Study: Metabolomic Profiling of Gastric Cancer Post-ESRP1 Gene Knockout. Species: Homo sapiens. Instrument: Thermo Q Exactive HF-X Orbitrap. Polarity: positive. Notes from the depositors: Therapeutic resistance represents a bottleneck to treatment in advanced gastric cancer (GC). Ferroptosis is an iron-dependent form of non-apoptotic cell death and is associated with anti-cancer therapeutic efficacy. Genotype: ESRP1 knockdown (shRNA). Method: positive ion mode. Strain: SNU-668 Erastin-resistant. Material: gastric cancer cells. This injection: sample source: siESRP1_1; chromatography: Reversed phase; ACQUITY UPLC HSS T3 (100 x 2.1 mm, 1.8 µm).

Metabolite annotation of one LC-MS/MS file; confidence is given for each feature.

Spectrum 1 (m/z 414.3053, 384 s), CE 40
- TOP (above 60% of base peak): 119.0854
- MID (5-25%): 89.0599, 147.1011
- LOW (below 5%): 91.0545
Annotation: Ion formula C19H44NO8+; adduct and structure open. This ion alone may not settle the call.
Fragment ions: 89.0599 C4H9O2+ | 91.0545 C7H7+ | 119.0854 C9H11+ | 147.1011 C7H15O3+

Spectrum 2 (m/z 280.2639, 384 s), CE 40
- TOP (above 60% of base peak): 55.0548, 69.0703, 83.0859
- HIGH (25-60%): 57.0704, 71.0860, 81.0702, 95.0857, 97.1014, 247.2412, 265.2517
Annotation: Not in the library, but it fragments like FA 18:1 amide offset by -2.0157 = -H2. Formula C18H33NO, [M+H]+. Reads as two fewer hydrogens (one more ring or double bond). Treat the relationship as a lead only.
Fragment ions: 55.0548 C4H7+ | 57.0704 C4H9+ | 69.0703 C5H9+ | 71.0860 C5H11+ | 81.0702 C6H9+ (loss of C12H25NO) | 83.0859 C6H11+ (loss of C12H23NO) | 95.0857 C7H11+ (loss of C11H23NO) | 97.1014 C7H13+ (loss of C11H21NO)

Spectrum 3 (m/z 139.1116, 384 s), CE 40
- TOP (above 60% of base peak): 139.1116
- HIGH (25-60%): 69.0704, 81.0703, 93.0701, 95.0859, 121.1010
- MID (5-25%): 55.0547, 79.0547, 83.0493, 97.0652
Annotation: Ion formula C9H15O+; adduct and structure open. Possibly formed in the source.
Fragment ions: 55.0547 C4H7+ (loss of C5H8O) | 69.0704 C5H9+ (loss of C4H6O) | 79.0547 C6H7+ (loss of C3H8O) | 81.0703 C6H9+ (loss of C3H6O) | 83.0493 C5H7O+ (loss of C4H8) | 93.0701 C7H9+ (loss of C2H6O) | 95.0859 C7H11+ (loss of C2H4O) | 97.0652 C6H9O+ (loss of C3H6) | 121.1010 C9H13+ (loss of H2O) | 139.1116 precursor
